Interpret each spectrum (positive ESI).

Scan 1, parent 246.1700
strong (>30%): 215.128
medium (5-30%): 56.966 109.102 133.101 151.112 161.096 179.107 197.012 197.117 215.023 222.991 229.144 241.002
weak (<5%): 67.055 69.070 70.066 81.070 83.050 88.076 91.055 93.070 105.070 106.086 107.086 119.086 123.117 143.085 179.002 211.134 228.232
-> C12H24NO4+; most likely C12H20O4 as [M+NH4]+. No structure assigned. Confidence 0.95. It comes off at 467 s.
Fragment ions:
229.144 C12H21O4+ loss of NH3
215.128 C11H19O4+ loss of CH5N
211.134 C12H19O3+ loss of H2O + NH3
179.107 C11H15O2+ loss of CH9NO2
161.096 C11H13O+ loss of CH11NO3
151.112 C10H15O+ loss of C2H9NO3
133.101 C10H13+
109.102 C8H13+
Candidates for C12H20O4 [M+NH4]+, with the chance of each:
COC(=O)CCCCCCC1CCC(=O)O1 (in silico): 6%
something else: 94%

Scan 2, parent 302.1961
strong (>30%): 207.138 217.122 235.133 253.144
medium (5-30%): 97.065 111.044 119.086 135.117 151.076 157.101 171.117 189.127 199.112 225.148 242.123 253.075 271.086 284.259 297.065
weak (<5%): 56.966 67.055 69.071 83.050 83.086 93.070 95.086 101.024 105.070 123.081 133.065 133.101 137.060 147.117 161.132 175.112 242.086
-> C15H28NO5+; most likely C15H24O5 as [M+NH4]+. No structure assigned. Confidence 0.99. It comes off at 469 s.
Fragment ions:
253.144 C14H21O4+ loss of CH7NO
235.133 C14H19O3+ loss of CH9NO2
225.148 C13H21O3+ loss of C2H7NO2
217.122 C14H17O2+ loss of CH11NO3
207.138 C13H19O2+ loss of C2H9NO3
199.112 C14H15O+
189.127 C13H17O+
171.117 C13H15+
157.101 C12H13+
151.076 C9H11O2+
135.117 C10H15+
133.101 C10H13+
133.065 C9H9O+
119.086 C9H11+
111.044 C6H7O2+
97.065 C6H9O+

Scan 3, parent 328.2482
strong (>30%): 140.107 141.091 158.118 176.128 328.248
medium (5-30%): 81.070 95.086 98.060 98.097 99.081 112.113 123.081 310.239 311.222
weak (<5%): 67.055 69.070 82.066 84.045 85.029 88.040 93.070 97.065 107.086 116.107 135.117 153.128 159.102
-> C18H33NO4, [M+H]+: CC(C)CC1NC(=O)CCCCCCCC(C)OC(=O)CC1O or an isomer (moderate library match). It comes off at 469 s.
Fragment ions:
328.248 C18H34NO4+ (precursor)
310.239 C18H32NO3+ loss of H2O
176.128 C8H18NO3+
158.118 C8H16NO2+
140.107 C8H14NO+
135.117 C10H15+
123.081 C8H11O+
116.107 C6H14NO+
112.113 C7H14N+
107.086 C8H11+

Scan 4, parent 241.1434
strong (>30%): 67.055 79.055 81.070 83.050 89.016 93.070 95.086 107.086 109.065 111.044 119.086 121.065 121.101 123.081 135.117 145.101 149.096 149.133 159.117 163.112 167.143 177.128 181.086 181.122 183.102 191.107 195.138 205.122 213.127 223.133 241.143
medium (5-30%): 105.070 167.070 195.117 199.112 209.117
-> C13H21O4+; most likely C13H20O4 as [M+H]+. No structure assigned. Confidence 0.82. It comes off at 470 s.
Fragment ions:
241.143 C13H21O4+ (precursor)
223.133 C13H19O3+ loss of H2O
209.117 C12H17O3+ loss of CH4O
205.122 C13H17O2+ loss of 2 H2O
195.138 C12H19O2+ loss of CH2O2
191.107 C12H15O2+ loss of CH6O2
183.102 C10H15O3+ loss of C3H6O
181.122 C11H17O2+ loss of C2H4O2
181.086 C10H13O3+ loss of C3H8O
177.128 C12H17O+ loss of CH2O2 + H2O
167.143 C11H19O+ loss of C2H2O3
167.070 C9H11O3+ loss of C4H10O
163.112 C11H15O+ loss of C2H6O3
159.117 C12H15+ loss of CH6O4
149.133 C11H17+ loss of C2H4O4
149.096 C10H13O+ loss of C3H8O3
145.101 C11H13+ loss of C2H8O4
135.117 C10H15+
123.081 C8H11O+
121.101 C9H13+
121.065 C8H9O+
119.086 C9H11+
111.044 C6H7O2+
109.065 C7H9O+
107.086 C8H11+
105.070 C8H9+
95.086 C7H11+
93.070 C7H9+
83.050 C5H7O+
81.070 C6H9+
79.055 C6H7+
67.055 C5H7+

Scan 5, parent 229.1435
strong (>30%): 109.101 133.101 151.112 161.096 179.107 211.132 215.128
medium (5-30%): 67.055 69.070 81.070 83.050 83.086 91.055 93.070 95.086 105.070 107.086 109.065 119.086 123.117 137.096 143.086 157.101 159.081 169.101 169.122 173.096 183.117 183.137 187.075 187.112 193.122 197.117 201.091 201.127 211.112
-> C12H21O4+; most likely C12H20O4 as [M+H]+. No structure assigned. Confidence 0.93. It comes off at 472 s.
Fragment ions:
215.128 C11H19O4+ loss of CH2
197.117 C11H17O3+ loss of CH4O
193.122 C12H17O2+ loss of 2 H2O
179.107 C11H15O2+ loss of CH6O2
169.122 C10H17O2+ loss of C2H4O2
161.096 C11H13O+ loss of CH8O3
159.081 C11H11O+ loss of CH10O3
157.101 C12H13+ loss of H8O4
151.112 C10H15O+ loss of C2H6O3
143.086 C11H11+ loss of CH10O4
137.096 C9H13O+ loss of C3H8O3
133.101 C10H13+ loss of C2H8O4
123.117 C9H15+
119.086 C9H11+
109.101 C8H13+
109.065 C7H9O+
107.086 C8H11+
105.070 C8H9+
95.086 C7H11+
93.070 C7H9+
91.055 C7H7+
83.086 C6H11+
83.050 C5H7O+
81.070 C6H9+
69.070 C5H9+
67.055 C5H7+

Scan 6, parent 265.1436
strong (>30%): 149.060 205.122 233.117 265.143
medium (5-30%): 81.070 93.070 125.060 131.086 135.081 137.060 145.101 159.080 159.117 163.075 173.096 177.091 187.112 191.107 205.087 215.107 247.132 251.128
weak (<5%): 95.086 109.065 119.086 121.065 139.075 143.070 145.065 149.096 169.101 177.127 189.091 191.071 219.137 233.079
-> Composition C15H21O4+; not identified further. Confidence 1.00. It comes off at 474 s.
Fragment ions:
265.143 C15H21O4+ (precursor)
251.128 C14H19O4+ loss of CH2
233.117 C14H17O3+ loss of CH4O
215.107 C14H15O2+ loss of CH6O2
205.122 C13H17O2+ loss of C2H4O2
205.087 C12H13O3+ loss of C3H8O
191.107 C12H15O2+ loss of C3H6O2
191.071 C11H11O3+ loss of C4H10O
189.091 C12H13O2+ loss of C3H8O2
187.112 C13H15O+ loss of C2H6O3
177.127 C12H17O+ loss of C3H4O3
177.091 C11H13O2+ loss of C4H8O2
173.096 C12H13O+ loss of C3H8O3
169.101 C13H13+ loss of C2H8O4
163.075 C10H11O2+
159.117 C12H15+
159.080 C11H11O+
149.060 C9H9O2+
145.101 C11H13+
145.065 C10H9O+
139.075 C8H11O2+
137.060 C8H9O2+
135.081 C9H11O+
131.086 C10H11+
125.060 C7H9O2+
121.065 C8H9O+
119.086 C9H11+
109.065 C7H9O+
95.086 C7H11+
93.070 C7H9+
81.070 C6H9+

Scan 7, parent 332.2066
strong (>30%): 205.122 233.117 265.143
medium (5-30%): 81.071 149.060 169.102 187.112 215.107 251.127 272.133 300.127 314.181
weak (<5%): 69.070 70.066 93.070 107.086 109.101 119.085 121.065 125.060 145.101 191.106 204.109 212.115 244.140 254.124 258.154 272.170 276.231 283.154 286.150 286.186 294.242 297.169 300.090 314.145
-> C16H30NO6+; most likely C16H26O6 as [M+NH4]+. No structure assigned. Confidence 0.97. It comes off at 474 s.
Fragment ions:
265.143 C15H21O4+ loss of CH9NO2
233.117 C14H17O3+ loss of C2H13NO3
215.107 C14H15O2+
205.122 C13H17O2+
187.112 C13H15O+
169.102 C13H13+
149.060 C9H9O2+
125.060 C7H9O2+
93.070 C7H9+
81.071 C6H9+
69.070 C5H9+

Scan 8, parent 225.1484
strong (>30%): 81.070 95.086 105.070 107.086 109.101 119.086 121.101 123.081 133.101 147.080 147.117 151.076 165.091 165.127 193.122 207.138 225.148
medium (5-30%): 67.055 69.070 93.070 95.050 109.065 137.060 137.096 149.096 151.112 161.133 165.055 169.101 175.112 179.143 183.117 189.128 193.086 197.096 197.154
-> Composition C13H21O3+; not identified further. Confidence 1.00. It comes off at 475 s.
Fragment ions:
225.148 C13H21O3+ (precursor)
207.138 C13H19O2+ loss of H2O
197.154 C12H21O2+ loss of CO
193.122 C12H17O2+ loss of CH4O
189.128 C13H17O+ loss of 2 H2O
179.143 C12H19O+ loss of CH2O2
175.112 C12H15O+ loss of CH6O2
165.127 C11H17O+ loss of C2H4O2
165.091 C10H13O2+ loss of C3H8O
161.133 C12H17+ loss of CH2O2 + H2O
151.112 C10H15O+ loss of C3H6O2
151.076 C9H11O2+ loss of C4H10O
149.096 C10H13O+ loss of C3H8O2
147.117 C11H15+ loss of C2H6O3
147.080 C10H11O+ loss of C3H10O2
137.096 C9H13O+ loss of C4H8O2
137.060 C8H9O2+ loss of C5H12O
133.101 C10H13+ loss of C3H8O3
123.081 C8H11O+
121.101 C9H13+
119.086 C9H11+
109.101 C8H13+
109.065 C7H9O+
107.086 C8H11+
105.070 C8H9+
95.086 C7H11+
95.050 C6H7O+
93.070 C7H9+
81.070 C6H9+
69.070 C5H9+
67.055 C5H7+

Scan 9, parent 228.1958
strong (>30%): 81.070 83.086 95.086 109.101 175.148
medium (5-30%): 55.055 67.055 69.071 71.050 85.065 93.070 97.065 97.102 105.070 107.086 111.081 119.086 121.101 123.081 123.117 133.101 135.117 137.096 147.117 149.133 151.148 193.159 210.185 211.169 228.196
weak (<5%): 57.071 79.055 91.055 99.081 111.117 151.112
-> Composition C13H26NO2+; not identified further. Confidence 1.00. It comes off at 475 s.
Fragment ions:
228.196 C13H26NO2+ (precursor)
211.169 C13H23O2+ loss of NH3
210.185 C13H24NO+ loss of H2O
193.159 C13H21O+ loss of H2O + NH3
175.148 C13H19+ loss of 2 H2O + NH3
151.148 C11H19+ loss of C2H7NO2
149.133 C11H17+ loss of C2H9NO2
147.117 C11H15+ loss of C2H11NO2
135.117 C10H15+ loss of C3H11NO2
133.101 C10H13+ loss of C3H13NO2
123.117 C9H15+
123.081 C8H11O+
121.101 C9H13+
119.086 C9H11+
111.117 C8H15+
111.081 C7H11O+
109.101 C8H13+
107.086 C8H11+
105.070 C8H9+
99.081 C6H11O+
97.102 C7H13+
97.065 C6H9O+
95.086 C7H11+
93.070 C7H9+
91.055 C7H7+
85.065 C5H9O+
83.086 C6H11+
81.070 C6H9+
79.055 C6H7+
71.050 C4H7O+
69.071 C5H9+
67.055 C5H7+
55.055 C4H7+

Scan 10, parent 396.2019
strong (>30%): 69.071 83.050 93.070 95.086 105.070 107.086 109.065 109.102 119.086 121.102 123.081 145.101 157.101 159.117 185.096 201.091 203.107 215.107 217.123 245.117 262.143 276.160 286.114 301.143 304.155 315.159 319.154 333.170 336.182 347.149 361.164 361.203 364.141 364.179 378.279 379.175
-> Composition C20H30NO7+; not identified further. Confidence 0.99. It comes off at 476 s.
Fragment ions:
336.182 C18H26NO5+ loss of C2H4O2
333.170 C19H25O5+ loss of CH5NO2
315.159 C19H23O4+ loss of CH7NO3
304.155 C17H22NO4+ loss of C3H8O3
276.160 C16H22NO3+
245.117 C15H17O3+
217.123 C14H17O2+
215.107 C14H15O2+
203.107 C13H15O2+
201.091 C13H13O2+
185.096 C13H13O+
159.117 C12H15+
157.101 C12H13+
145.101 C11H13+
123.081 C8H11O+
121.102 C9H13+
119.086 C9H11+
109.102 C8H13+
109.065 C7H9O+
107.086 C8H11+
105.070 C8H9+
95.086 C7H11+
93.070 C7H9+
83.050 C5H7O+
69.071 C5H9+

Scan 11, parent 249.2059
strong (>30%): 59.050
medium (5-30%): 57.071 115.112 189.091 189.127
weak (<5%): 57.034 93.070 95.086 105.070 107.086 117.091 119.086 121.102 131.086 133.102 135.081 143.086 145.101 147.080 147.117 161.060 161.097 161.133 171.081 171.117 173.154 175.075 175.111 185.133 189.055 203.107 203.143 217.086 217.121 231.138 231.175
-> C13H29O4+; most likely C13H28O4 as [M+H]+. No structure assigned. Confidence 0.96. It comes off at 477 s.
Fragment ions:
115.112 C7H15O+
59.050 C3H7O+
57.071 C4H9+

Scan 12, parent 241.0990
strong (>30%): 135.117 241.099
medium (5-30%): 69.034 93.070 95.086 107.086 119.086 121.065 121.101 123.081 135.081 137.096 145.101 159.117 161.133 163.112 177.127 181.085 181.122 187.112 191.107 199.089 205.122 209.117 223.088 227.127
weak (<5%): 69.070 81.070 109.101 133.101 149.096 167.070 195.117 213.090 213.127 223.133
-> Composition C13H18ClO2+; not identified further. Confidence 0.99. It comes off at 478 s.
Fragment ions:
241.099 C13H18ClO2+ (precursor)
223.088 C13H16ClO+ loss of H2O
205.122 C13H17O2+ loss of HCl
199.089 C11H16ClO+ loss of C2H2O
191.107 C12H15O2+ loss of CH3Cl
187.112 C13H15O+ loss of H3ClO
177.127 C12H17O+ loss of CHClO
163.112 C11H15O+ loss of C2H3ClO
161.133 C12H17+ loss of CHClO2
159.117 C12H15+ loss of CH3ClO2
149.096 C10H13O+ loss of C3H5ClO
145.101 C11H13+ loss of C2H5ClO2
137.096 C9H13O+
135.117 C10H15+
135.081 C9H11O+
133.101 C10H13+
123.081 C8H11O+
121.101 C9H13+
121.065 C8H9O+
119.086 C9H11+
109.101 C8H13+
107.086 C8H11+
95.086 C7H11+
93.070 C7H9+
81.070 C6H9+
69.070 C5H9+
69.034 C4H5O+

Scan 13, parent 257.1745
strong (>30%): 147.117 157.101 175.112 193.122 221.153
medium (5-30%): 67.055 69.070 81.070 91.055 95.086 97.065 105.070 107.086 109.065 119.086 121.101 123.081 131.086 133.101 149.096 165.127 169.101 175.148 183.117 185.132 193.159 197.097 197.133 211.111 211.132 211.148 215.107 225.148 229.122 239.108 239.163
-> Composition C14H25O4+; not identified further. Confidence 0.99. It comes off at 479 s.
Fragment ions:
221.153 C14H21O2+ loss of 2 H2O
193.159 C13H21O+ loss of CH2O2 + H2O
193.122 C12H17O2+ loss of C2H8O2
185.132 C14H17+ loss of H8O4
175.148 C13H19+ loss of CH6O4
175.112 C12H15O+ loss of C2H10O3
169.101 C13H13+ loss of CH12O4
165.127 C11H17O+ loss of C3H8O3
157.101 C12H13+
147.117 C11H15+
133.101 C10H13+
131.086 C10H11+
123.081 C8H11O+
121.101 C9H13+
119.086 C9H11+
109.065 C7H9O+
107.086 C8H11+
105.070 C8H9+
97.065 C6H9O+
95.086 C7H11+
91.055 C7H7+
81.070 C6H9+
69.070 C5H9+
67.055 C5H7+

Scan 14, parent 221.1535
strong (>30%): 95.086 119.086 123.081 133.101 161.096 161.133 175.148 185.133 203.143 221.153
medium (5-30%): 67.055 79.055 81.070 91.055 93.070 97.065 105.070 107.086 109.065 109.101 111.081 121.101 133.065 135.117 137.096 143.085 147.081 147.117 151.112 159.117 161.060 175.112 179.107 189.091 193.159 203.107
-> Not annotated. It comes off at 479 s.

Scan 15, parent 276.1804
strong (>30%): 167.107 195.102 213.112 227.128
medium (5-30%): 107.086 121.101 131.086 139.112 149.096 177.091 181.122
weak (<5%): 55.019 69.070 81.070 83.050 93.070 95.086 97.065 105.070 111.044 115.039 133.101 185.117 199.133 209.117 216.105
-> C13H26NO5+; most likely C13H22O5 as [M+NH4]+. No structure assigned. Confidence 1.00. It comes off at 480 s.
Fragment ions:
227.128 C12H19O4+ loss of CH7NO
213.112 C11H17O4+ loss of C2H9NO
209.117 C12H17O3+ loss of CH9NO2
195.102 C11H15O3+ loss of C2H11NO2
181.122 C11H17O2+ loss of C2H9NO3
177.091 C11H13O2+ loss of C2H13NO3
167.107 C10H15O2+
149.096 C10H13O+
139.112 C9H15O+
131.086 C10H11+
121.101 C9H13+
107.086 C8H11+
95.086 C7H11+
Candidates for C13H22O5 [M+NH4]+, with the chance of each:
dimethyl 4-oxoundecanedioate, COC(=O)CCCCCCC(=O)CCC(=O)OC: 43%
dimethyl 6-oxoundecanedioate, COC(=O)CCCCC(=O)CCCCC(=O)OC: 9%
dimethyl 5-oxoundecanedioate, COC(=O)CCCCCC(=O)CCCC(=O)OC: 6%
dimethyl 2-(4-oxobutyl)heptanedioate, COC(=O)CCCCC(CCCC=O)C(=O)OC: 6%
something else: 36%

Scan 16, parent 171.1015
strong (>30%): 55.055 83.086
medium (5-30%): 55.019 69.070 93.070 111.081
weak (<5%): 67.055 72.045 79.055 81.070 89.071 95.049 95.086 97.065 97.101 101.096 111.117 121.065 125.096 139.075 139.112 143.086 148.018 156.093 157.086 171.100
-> Composition C9H15O3+; not identified further. Confidence 1.00. It comes off at 480 s.
Fragment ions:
111.081 C7H11O+ loss of C2H4O2
93.070 C7H9+ loss of C2H6O3
83.086 C6H11+ loss of C3H4O3
69.070 C5H9+
55.055 C4H7+
55.019 C3H3O+

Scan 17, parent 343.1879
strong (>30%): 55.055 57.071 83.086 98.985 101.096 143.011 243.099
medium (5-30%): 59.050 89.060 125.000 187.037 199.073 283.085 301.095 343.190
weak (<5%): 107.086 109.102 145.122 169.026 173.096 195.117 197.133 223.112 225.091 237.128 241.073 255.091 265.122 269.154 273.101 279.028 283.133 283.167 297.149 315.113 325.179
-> C14H32O7P+; most likely C14H31O7P as [M+H]+. No structure assigned. Confidence 0.95. It comes off at 481 s.
Fragment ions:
343.190 C14H32O7P+ (precursor)
243.099 C8H20O6P+
199.073 C6H16O5P+
187.037 C4H12O6P+
143.011 C2H8O5P+
125.000 C2H6O4P+
101.096 C6H13O+
98.985 H4O4P+
89.060 C4H9O2+
83.086 C6H11+
59.050 C3H7O+
57.071 C4H9+
55.055 C4H7+
Candidates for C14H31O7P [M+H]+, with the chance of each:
bis(2-butoxyethyl) 2-hydroxyethyl phosphate, CCCCOCCOP(=O)(OCCO)OCCOCCCC: 30%
CCCCOCCOCCOP(=O)(O)OCCOCCCC (in silico): 11%
something else: 59%

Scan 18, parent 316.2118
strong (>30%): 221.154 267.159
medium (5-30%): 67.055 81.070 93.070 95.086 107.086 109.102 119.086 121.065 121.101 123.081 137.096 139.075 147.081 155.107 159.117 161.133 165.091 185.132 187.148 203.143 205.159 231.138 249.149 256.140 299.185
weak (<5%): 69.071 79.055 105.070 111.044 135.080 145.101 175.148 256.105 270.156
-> C16H30NO5+; most likely C16H26O5 as [M+NH4]+. No structure assigned. Confidence 0.99. It comes off at 484 s.
Fragment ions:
249.149 C15H21O3+ loss of CH9NO2
231.138 C15H19O2+ loss of CH11NO3
221.154 C14H21O2+ loss of C2H9NO3
205.159 C14H21O+
203.143 C14H19O+
187.148 C14H19+
185.132 C14H17+
165.091 C10H13O2+
161.133 C12H17+
159.117 C12H15+
155.107 C9H15O2+
147.081 C10H11O+
145.101 C11H13+
139.075 C8H11O2+
137.096 C9H13O+
135.080 C9H11O+
123.081 C8H11O+
121.101 C9H13+
121.065 C8H9O+
119.086 C9H11+
111.044 C6H7O2+
109.102 C8H13+
107.086 C8H11+
105.070 C8H9+
95.086 C7H11+
93.070 C7H9+
81.070 C6H9+
79.055 C6H7+
69.071 C5H9+
67.055 C5H7+

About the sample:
Source given for the study: dissolved organic matter
Acquired on: Q Exactive Plus
Preparation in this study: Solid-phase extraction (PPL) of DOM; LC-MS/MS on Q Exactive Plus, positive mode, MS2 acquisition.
Study design: An interlaboratory study of dissolved organic matter (DOM) analysed by LC-MS/MS. Sample types appear to include a DOM extract (A), dilutions or mixtures with M (A5M, A15M, A45M), M alone, and a solid-phase extraction blank. Triplicate injections per sample.
Material: dissolved organic matter, PPL extract
Dataset: NIOZ data for DOM interlaboratory study
